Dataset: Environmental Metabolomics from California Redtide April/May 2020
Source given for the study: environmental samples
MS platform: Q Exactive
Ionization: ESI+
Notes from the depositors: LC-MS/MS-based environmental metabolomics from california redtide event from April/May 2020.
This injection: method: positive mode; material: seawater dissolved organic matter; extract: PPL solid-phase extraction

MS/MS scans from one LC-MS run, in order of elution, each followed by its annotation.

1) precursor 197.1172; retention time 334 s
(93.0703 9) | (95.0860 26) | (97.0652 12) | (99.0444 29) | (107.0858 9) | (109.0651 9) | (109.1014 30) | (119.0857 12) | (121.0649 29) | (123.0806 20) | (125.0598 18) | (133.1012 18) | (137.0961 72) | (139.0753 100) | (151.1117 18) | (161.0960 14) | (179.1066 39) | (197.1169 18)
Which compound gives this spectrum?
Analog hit: 5-(6-Methyl-6-hydroxyheptyl)furan-2(5H)-one | CC(C)(O)CCCCCC1C=CC(=O)O1 | [M+H-H2O]+ | delta +1.9793 | +O -CH2. That gives C11H17O3+. The link is tentative.
Peaks: m/z 197.1169 C11H17O3+ (precursor); m/z 179.1066 C11H15O2+ (loss of H2O); m/z 161.0960 C11H13O+ (loss of 2 H2O); m/z 151.1117 C10H15O+ (loss of CH2O2); m/z 139.0753 C8H11O2+ (loss of C3H6O); m/z 125.0598 C7H9O2+ (loss of C4H8O); m/z 121.0649 C8H9O+ (loss of C3H8O2); m/z 119.0857 C9H11+ (loss of C2H6O3); m/z 109.1014 C8H13+ (loss of C3H4O3); m/z 109.0651 C7H9O+ (loss of C4H8O2); m/z 107.0858 C8H11+ (loss of C3H6O3); m/z 99.0444 C5H7O2+ (loss of C6H10O); m/z 97.0652 C6H9O+ (loss of C5H8O2); m/z 95.0860 C7H11+ (loss of C4H6O3); m/z 93.0703 C7H9+ (loss of C4H8O3)

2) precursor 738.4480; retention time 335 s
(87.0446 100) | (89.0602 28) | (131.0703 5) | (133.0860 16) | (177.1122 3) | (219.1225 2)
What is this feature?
C32H68NO17+; most likely C32H64O17 as [M+NH4]+. No structure assigned. Class: Organooxygen compounds.
Structure candidates for C32H64O17 [M+NH4]+, most likely first: CC(=O)OCCOCCOCCOCCOCCOCCOCCOCCOCCOCCOCCOCCOCCOCCOCCO: 0.44; other: 0.56
Peaks: m/z 131.0703 C6H11O3+; m/z 89.0602 C4H9O2+; m/z 87.0446 C4H7O2+

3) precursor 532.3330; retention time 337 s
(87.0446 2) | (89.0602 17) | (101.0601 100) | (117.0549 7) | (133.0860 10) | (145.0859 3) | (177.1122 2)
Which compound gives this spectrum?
C23H50NO12+; most likely C23H46O12 as [M+NH4]+. No structure assigned.
Structure candidates for C23H46O12 [M+NH4]+, most likely first: COC(=O)CCCOCCOCCOCCOCCOCCOCCOCCOCCOCCO (in silico): 0.04; CCOC(=O)CCOCCOCCOCCOCCOCCOCCOCCOCCOCCO: 0.04; OCCOCCOCCOCCOCCOCCOCCOCCOCCOCCOCC1CO1: 0.03; other: 0.89
Peaks: m/z 117.0549 C5H9O3+; m/z 101.0601 C5H9O2+; m/z 89.0602 C4H9O2+

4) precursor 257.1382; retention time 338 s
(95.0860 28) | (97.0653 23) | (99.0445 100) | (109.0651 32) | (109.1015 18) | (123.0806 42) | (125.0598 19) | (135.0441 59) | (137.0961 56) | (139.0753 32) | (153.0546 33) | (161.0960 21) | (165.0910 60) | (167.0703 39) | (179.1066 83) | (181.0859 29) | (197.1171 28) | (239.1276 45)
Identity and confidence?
C13H21O5+; most likely C13H20O5 as [M+H]+. No structure assigned.
Peaks: m/z 239.1276 C13H19O4+ (loss of H2O); m/z 197.1171 C11H17O3+ (loss of C2H4O2); m/z 181.0859 C10H13O3+ (loss of C3H8O2); m/z 179.1066 C11H15O2+ (loss of C2H6O3); m/z 167.0703 C9H11O3+ (loss of C4H10O2); m/z 165.0910 C10H13O2+ (loss of C3H8O3); m/z 161.0960 C11H13O+ (loss of C2H8O4); m/z 153.0546 C8H9O3+ (loss of C5H12O2); m/z 139.0753 C8H11O2+ (loss of C5H10O3); m/z 135.0441 C8H7O2+ (loss of C5H14O3); m/z 125.0598 C7H9O2+ (loss of C6H12O3); m/z 109.1015 C8H13+ (loss of C5H8O5); m/z 109.0651 C7H9O+ (loss of C6H12O4); m/z 99.0445 C5H7O2+ (loss of C8H14O3); m/z 97.0653 C6H9O+ (loss of C7H12O4); m/z 95.0860 C7H11+ (loss of C6H10O5)

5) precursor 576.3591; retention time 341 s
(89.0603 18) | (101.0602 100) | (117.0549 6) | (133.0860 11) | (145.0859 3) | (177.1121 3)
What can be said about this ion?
C25H54NO13+; most likely C25H50O13 as [M+NH4]+. No structure assigned.
Structure candidates for C25H50O13 [M+NH4]+, most likely first: COC(=O)CCCOCCOCCOCCOCCOCCOCCOCCOCCOCCOCCO (in silico): 0.07; CCOC(=O)CCOCCOCCOCCOCCOCCOCCOCCOCCOCCOCCO: 0.05; COCCOCCOCCOCCOCCOCCOCCOCCOCCOCCOCCC(=O)OC: 0.03; other: 0.85
Peaks: m/z 117.0549 C5H9O3+; m/z 101.0602 C5H9O2+; m/z 89.0603 C4H9O2+

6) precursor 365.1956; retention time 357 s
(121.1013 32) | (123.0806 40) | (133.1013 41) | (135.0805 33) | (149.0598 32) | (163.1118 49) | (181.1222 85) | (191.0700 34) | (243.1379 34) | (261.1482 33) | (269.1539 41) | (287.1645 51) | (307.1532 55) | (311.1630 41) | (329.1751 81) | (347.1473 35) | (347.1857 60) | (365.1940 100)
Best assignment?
Unassigned.

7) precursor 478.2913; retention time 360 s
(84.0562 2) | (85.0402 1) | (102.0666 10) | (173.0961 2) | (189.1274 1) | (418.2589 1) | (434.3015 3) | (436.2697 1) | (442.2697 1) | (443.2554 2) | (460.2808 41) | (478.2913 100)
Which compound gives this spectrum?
Best ion formula, uncertain: C25H40N3O6+.
Peaks: m/z 478.2913 C25H40N3O6+ (precursor); m/z 460.2808 C25H38N3O5+ (loss of H2O); m/z 434.3015 C24H40N3O4+ (loss of CO2); m/z 102.0666 C3H8N3O+; m/z 84.0562 C3H6N3+

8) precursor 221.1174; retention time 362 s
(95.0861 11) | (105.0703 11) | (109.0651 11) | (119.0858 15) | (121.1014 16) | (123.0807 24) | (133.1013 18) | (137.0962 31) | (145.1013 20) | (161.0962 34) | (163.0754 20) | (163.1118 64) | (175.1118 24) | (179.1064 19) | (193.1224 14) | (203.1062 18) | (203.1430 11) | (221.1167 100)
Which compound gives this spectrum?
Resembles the [M+H]+ spectrum of Eremofortin B (CC(C)=C1CC2(C)C(=CC1=O)C1OC1C(O)C2C, m/z 249.1485); the precursor differs by -C2H4. Likely C13H16O3, observed as [M+H]+. Treat the relationship as a lead only.
Peaks: m/z 221.1167 C13H17O3+ (precursor); m/z 203.1062 C13H15O2+ (loss of H2O); m/z 193.1224 C12H17O2+ (loss of CO); m/z 179.1064 C11H15O2+ (loss of C2H2O); m/z 175.1118 C12H15O+ (loss of CH2O2); m/z 163.1118 C11H15O+ (loss of C2H2O2); m/z 163.0754 C10H11O2+ (loss of C3H6O); m/z 161.0962 C11H13O+ (loss of C2H4O2); m/z 145.1013 C11H13+ (loss of C2H4O3); m/z 119.0858 C9H11+ (loss of C4H6O3); m/z 109.0651 C7H9O+ (loss of C6H8O2); m/z 105.0703 C8H9+ (loss of C5H8O3); m/z 95.0861 C7H11+ (loss of C6H6O3)

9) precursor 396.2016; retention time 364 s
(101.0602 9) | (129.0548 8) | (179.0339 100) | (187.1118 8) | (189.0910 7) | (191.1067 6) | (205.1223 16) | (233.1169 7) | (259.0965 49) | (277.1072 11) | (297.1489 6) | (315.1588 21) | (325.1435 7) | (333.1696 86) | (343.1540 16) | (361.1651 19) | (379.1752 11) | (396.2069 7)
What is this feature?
C20H30NO7+; most likely C20H26O7 as [M+NH4]+. No structure assigned.
Peaks: m/z 396.2069 C20H30NO7+ (precursor); m/z 379.1752 C20H27O7+ (loss of NH3); m/z 361.1651 C20H25O6+ (loss of H2O + NH3); m/z 343.1540 C20H23O5+ (loss of 2 H2O + NH3); m/z 333.1696 C19H25O5+ (loss of CH5NO2); m/z 325.1435 C20H21O4+ (loss of H9NO3); m/z 297.1489 C19H21O3+ (loss of CH9NO4); m/z 277.1072 C15H17O5+ (loss of C5H13NO2); m/z 233.1169 C14H17O3+ (loss of C6H13NO4); m/z 205.1223 C13H17O2+ (loss of C7H13NO5); m/z 191.1067 C12H15O2+; m/z 189.0910 C12H13O2+; m/z 187.1118 C13H15O+; m/z 179.0339 C9H7O4+; m/z 129.0548 C6H9O3+; m/z 101.0602 C5H9O2+

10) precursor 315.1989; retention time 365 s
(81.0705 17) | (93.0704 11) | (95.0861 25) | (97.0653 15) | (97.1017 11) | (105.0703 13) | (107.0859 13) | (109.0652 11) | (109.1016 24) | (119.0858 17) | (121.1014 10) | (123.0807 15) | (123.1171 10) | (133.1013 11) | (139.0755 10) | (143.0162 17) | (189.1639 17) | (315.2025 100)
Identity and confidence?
No confident match or formula.

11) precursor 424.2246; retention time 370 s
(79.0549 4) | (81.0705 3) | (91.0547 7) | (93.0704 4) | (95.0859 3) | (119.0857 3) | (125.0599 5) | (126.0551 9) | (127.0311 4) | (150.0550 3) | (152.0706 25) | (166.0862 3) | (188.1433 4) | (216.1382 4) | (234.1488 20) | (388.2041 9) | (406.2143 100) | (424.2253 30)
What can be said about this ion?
C23H35ClNO4+; most likely C23H34ClNO4 as [M+H]+. No structure assigned.
Peaks: m/z 424.2253 C23H35ClNO4+ (precursor); m/z 406.2143 C23H33ClNO3+ (loss of H2O); m/z 388.2041 C23H31ClNO2+ (loss of 2 H2O); m/z 234.1488 C14H20NO2+ (loss of C9H15ClO2); m/z 152.0706 C8H10NO2+; m/z 126.0551 C6H8NO2+; m/z 125.0599 C7H9O2+; m/z 93.0704 C7H9+; m/z 91.0547 C7H7+

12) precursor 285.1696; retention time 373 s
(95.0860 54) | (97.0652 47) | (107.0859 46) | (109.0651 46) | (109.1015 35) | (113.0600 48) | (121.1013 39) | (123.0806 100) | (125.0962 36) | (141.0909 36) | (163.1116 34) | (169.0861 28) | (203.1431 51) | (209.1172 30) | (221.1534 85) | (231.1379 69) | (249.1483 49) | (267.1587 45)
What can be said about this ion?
C15H25O5+; most likely C15H24O5 as [M+H]+. No structure assigned.
Peaks: m/z 249.1483 C15H21O3+ (loss of 2 H2O); m/z 231.1379 C15H19O2+ (loss of 3 H2O); m/z 221.1534 C14H21O2+ (loss of CH2O2 + H2O); m/z 209.1172 C12H17O3+ (loss of C3H8O2); m/z 203.1431 C14H19O+ (loss of CH6O4); m/z 169.0861 C9H13O3+ (loss of C6H12O2); m/z 163.1116 C11H15O+ (loss of C4H10O4); m/z 141.0909 C8H13O2+ (loss of C7H12O3); m/z 125.0962 C8H13O+ (loss of C7H12O4); m/z 113.0600 C6H9O2+ (loss of C9H16O3); m/z 109.1015 C8H13+ (loss of C7H12O5); m/z 109.0651 C7H9O+ (loss of C8H16O4); m/z 107.0859 C8H11+ (loss of C7H14O5); m/z 97.0652 C6H9O+ (loss of C9H16O4); m/z 95.0860 C7H11+ (loss of C8H14O5)

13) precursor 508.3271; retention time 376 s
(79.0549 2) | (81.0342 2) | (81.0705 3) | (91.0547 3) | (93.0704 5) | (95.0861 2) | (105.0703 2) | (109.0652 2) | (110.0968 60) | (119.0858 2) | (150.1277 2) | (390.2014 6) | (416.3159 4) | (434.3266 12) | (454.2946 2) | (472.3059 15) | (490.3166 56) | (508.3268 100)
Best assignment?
Ion formula C28H46NO7+; adduct and structure open.
Peaks: m/z 508.3268 C28H46NO7+ (precursor); m/z 490.3166 C28H44NO6+ (loss of H2O); m/z 472.3059 C28H42NO5+ (loss of 2 H2O); m/z 434.3266 C26H44NO4+ (loss of C2H2O3); m/z 416.3159 C26H42NO3+ (loss of C2H4O4); m/z 110.0968 C7H12N+; m/z 93.0704 C7H9+; m/z 91.0547 C7H7+; m/z 81.0705 C6H9+

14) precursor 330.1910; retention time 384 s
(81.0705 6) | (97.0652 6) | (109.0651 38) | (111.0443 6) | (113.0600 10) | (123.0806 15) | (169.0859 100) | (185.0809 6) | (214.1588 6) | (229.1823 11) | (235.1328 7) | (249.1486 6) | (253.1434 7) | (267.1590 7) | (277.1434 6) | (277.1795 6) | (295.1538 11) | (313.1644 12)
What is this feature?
C16H28NO6+; most likely C16H24O6 as [M+NH4]+. No structure assigned.
Peaks: m/z 295.1538 C16H23O5+ (loss of H2O + NH3); m/z 277.1434 C16H21O4+ (loss of 2 H2O + NH3); m/z 267.1590 C15H23O4+ (loss of CH5NO2); m/z 253.1434 C14H21O4+ (loss of C2H7NO2); m/z 249.1486 C15H21O3+ (loss of CH7NO3); m/z 235.1328 C14H19O3+ (loss of C2H9NO3); m/z 214.1588 C15H20N+ (loss of CH8O6); m/z 185.0809 C9H13O4+ (loss of C7H15NO2); m/z 169.0859 C9H13O3+ (loss of C7H15NO3); m/z 113.0600 C6H9O2+; m/z 111.0443 C6H7O2+; m/z 109.0651 C7H9O+; m/z 97.0652 C6H9O+; m/z 81.0705 C6H9+

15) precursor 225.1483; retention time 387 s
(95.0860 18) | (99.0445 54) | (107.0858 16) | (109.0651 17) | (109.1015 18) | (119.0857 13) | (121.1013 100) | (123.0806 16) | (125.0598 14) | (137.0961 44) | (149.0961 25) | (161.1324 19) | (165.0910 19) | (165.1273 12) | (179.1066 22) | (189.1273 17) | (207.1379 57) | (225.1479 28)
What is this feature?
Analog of 7-methylidene-10-oxo-4-propan-2-ylundec-5-enoic acid (C=C(C=CC(CCC(=O)O)C(C)C)CCC(C)=O); mass difference -28.0313, -C2H4. Likely C13H20O3, observed as [M+H]+. The link is tentative.
Peaks: m/z 225.1479 C13H21O3+ (precursor); m/z 207.1379 C13H19O2+ (loss of H2O); m/z 189.1273 C13H17O+ (loss of 2 H2O); m/z 179.1066 C11H15O2+ (loss of C2H6O); m/z 165.1273 C11H17O+ (loss of C2H4O2); m/z 165.0910 C10H13O2+ (loss of C3H8O); m/z 161.1324 C12H17+ (loss of CH2O2 + H2O); m/z 125.0598 C7H9O2+ (loss of C6H12O); m/z 119.0857 C9H11+ (loss of C4H10O3); m/z 109.1015 C8H13+ (loss of C5H8O3); m/z 109.0651 C7H9O+ (loss of C6H12O2); m/z 107.0858 C8H11+ (loss of C5H10O3); m/z 99.0445 C5H7O2+ (loss of C8H14O); m/z 95.0860 C7H11+ (loss of C6H10O3)

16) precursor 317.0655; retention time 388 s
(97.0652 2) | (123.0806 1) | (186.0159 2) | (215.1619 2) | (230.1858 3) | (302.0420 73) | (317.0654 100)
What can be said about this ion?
Ion formula C16H13O7+; adduct and structure open. Class: Flavonoids.
Peaks: m/z 317.0654 C16H13O7+ (precursor); m/z 302.0420 C15H10O7+•

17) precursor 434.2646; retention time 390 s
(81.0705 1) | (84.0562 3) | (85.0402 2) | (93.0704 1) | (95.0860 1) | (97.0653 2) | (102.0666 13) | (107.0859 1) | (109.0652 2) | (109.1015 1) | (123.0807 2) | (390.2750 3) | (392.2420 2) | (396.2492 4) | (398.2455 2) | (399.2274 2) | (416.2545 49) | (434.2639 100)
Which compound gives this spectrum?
C23H36N3O5+; most likely C23H35N3O5 as [M+H]+. No structure assigned.
Peaks: m/z 434.2639 C23H36N3O5+ (precursor); m/z 416.2545 C23H34N3O4+ (loss of H2O); m/z 396.2492 C20H34N3O5+ (loss of C3H2); m/z 390.2750 C22H36N3O3+ (loss of CO2); m/z 102.0666 C3H8N3O+; m/z 97.0653 C6H9O+; m/z 84.0562 C3H6N3+

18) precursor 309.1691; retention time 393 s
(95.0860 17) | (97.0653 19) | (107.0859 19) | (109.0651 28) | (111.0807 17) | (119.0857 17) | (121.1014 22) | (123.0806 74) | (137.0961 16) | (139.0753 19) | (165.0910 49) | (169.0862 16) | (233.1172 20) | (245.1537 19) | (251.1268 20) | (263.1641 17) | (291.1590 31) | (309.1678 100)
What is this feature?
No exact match. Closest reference: artemisinin, CC1CCC2C(C)C(=O)OC3OC4(C)CCC1C32OO4 ([M+H-H2O]+ 265.1434), shifted by +44.0262 (+C2H4O). That gives C17H25O5+. The formula is firmer than the structure.
Peaks: m/z 309.1678 C17H25O5+ (precursor); m/z 291.1590 C17H23O4+ (loss of H2O); m/z 263.1641 C16H23O3+ (loss of CH2O2); m/z 245.1537 C16H21O2+ (loss of CH2O2 + H2O); m/z 233.1172 C14H17O3+ (loss of C3H8O2); m/z 165.0910 C10H13O2+ (loss of C7H12O3); m/z 139.0753 C8H11O2+ (loss of C9H14O3); m/z 119.0857 C9H11+ (loss of C8H14O5); m/z 111.0807 C7H11O+ (loss of C10H14O4); m/z 109.0651 C7H9O+; m/z 107.0859 C8H11+; m/z 97.0653 C6H9O+; m/z 95.0860 C7H11+

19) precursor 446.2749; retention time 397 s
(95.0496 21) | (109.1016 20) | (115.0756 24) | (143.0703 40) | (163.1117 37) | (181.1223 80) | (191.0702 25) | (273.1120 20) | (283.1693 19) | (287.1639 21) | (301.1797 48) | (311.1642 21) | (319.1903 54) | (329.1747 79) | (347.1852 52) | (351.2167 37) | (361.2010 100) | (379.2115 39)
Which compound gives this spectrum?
C22H40NO8+; most likely C22H36O8 as [M+NH4]+. No structure assigned.
Peaks: m/z 379.2115 C21H31O6+ (loss of CH9NO2); m/z 361.2010 C21H29O5+ (loss of CH11NO3); m/z 351.2167 C20H31O5+ (loss of C2H9NO3); m/z 347.1852 C20H27O5+ (loss of C2H13NO3); m/z 329.1747 C20H25O4+ (loss of C2H15NO4); m/z 319.1903 C19H27O4+ (loss of C3H13NO4); m/z 301.1797 C19H25O3+ (loss of C3H15NO5); m/z 283.1693 C19H23O2+ (loss of C3H17NO6); m/z 191.0702 C11H11O3+; m/z 181.1223 C11H17O2+; m/z 163.1117 C11H15O+; m/z 143.0703 C7H11O3+; m/z 115.0756 C6H11O2+; m/z 109.1016 C8H13+; m/z 95.0496 C6H7O+

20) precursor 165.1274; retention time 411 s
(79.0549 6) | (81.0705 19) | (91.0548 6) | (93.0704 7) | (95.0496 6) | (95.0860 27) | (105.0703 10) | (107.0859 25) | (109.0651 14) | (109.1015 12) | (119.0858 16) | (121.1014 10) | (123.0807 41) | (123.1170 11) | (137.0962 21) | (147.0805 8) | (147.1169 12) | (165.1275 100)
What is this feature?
Ion formula C11H17O+; adduct and structure open. Class: Organooxygen compounds.
Peaks: m/z 165.1275 C11H17O+ (precursor); m/z 147.1169 C11H15+ (loss of H2O); m/z 123.1170 C9H15+ (loss of C2H2O); m/z 119.0858 C9H11+ (loss of C2H6O); m/z 109.1015 C8H13+ (loss of C3H4O); m/z 109.0651 C7H9O+ (loss of C4H8); m/z 107.0859 C8H11+ (loss of C3H6O); m/z 105.0703 C8H9+ (loss of C3H8O); m/z 95.0860 C7H11+ (loss of C4H6O); m/z 95.0496 C6H7O+ (loss of C5H10); m/z 93.0704 C7H9+ (loss of C4H8O); m/z 91.0548 C7H7+ (loss of C4H10O); m/z 81.0705 C6H9+ (loss of C5H8O); m/z 79.0549 C6H7+ (loss of C5H10O)
